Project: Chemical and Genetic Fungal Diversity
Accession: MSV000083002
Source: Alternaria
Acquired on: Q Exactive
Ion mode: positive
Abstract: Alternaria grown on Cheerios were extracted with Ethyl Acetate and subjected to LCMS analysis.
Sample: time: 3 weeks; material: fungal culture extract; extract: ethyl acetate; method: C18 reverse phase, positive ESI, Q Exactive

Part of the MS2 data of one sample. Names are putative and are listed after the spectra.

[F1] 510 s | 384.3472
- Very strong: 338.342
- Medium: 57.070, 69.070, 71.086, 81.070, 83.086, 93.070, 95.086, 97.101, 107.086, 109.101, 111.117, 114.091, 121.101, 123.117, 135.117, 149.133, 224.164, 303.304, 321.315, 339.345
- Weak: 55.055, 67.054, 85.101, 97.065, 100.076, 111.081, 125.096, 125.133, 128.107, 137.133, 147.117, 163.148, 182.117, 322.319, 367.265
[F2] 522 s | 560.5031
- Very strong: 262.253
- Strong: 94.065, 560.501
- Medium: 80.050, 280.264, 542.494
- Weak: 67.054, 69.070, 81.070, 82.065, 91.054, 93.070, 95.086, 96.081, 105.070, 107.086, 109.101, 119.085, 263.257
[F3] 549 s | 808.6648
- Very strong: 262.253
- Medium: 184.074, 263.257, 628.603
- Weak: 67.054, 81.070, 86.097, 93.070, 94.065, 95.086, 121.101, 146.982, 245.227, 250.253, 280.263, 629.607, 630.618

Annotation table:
F1 (384.3472): Likely formula C23H45NO3 ([M+H]+, ion C23H46NO3+).
Peak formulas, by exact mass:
55.055 = C4H7+
57.070 = C4H9+
67.054 = C5H7+
69.070 = C5H9+
71.086 = C5H11+
81.070 = C6H9+
83.086 = C6H11+
85.101 = C6H13+
93.070 = C7H9+
95.086 = C7H11+
97.065 = C6H9O+
97.101 = C7H13+
100.076 = C5H10NO+
107.086 = C8H11+
109.101 = C8H13+
111.081 = C7H11O+
111.117 = C8H15+
114.091 = C6H12NO+
121.101 = C9H13+
123.117 = C9H15+
125.096 = C8H13O+
125.133 = C9H17+
128.107 = C7H14NO+
135.117 = C10H15+
137.133 = C10H17+
147.117 = C11H15+
149.133 = C11H17+
163.148 = C12H19+
182.117 = C10H16NO2+
303.304 = C22H39+
321.315 = C22H41O+
338.342 = C22H44NO+
Ranked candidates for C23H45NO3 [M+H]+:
23-amino-23-oxotricosanoic acid, NC(=O)CCCCCCCCCCCCCCCCCCCCCC(=O)O (14%)
other (86%)
F2 (560.5031): Likely formula C36H65NO3 ([M+H]+, ion C36H66NO3+).
Peak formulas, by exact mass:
67.054 = C5H7+
69.070 = C5H9+
80.050 = C5H6N+
81.070 = C6H9+
82.065 = C5H8N+
91.054 = C7H7+
93.070 = C7H9+
94.065 = C6H8N+
95.086 = C7H11+
96.081 = C6H10N+
105.070 = C8H9+
107.086 = C8H11+
109.101 = C8H13+
119.085 = C9H11+
262.253 = C18H32N+
280.264 = C18H34NO+
542.494 = C36H64NO2+
560.501 = precursor
F3 (808.6648): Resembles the [M+H]+ spectrum of HexCer 40:3;O2 (m/z 780.6348); the precursor differs by +C2H4. Ion C48H90NO8+, neutral C48H89NO8. Most simply C2H4 more (chain two carbons longer, or two methyls), position undetermined. Treat the relationship as a lead only.
Peak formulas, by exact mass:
93.070 = C7H9+
94.065 = C6H8N+
95.086 = C7H11+
121.101 = C9H13+
184.074 = C9H12O4+•
245.227 = C18H29+
250.253 = C17H32N+
262.253 = C18H32N+
280.263 = C18H34NO+
628.603 = C42H78NO2+
630.618 = C42H80NO2+
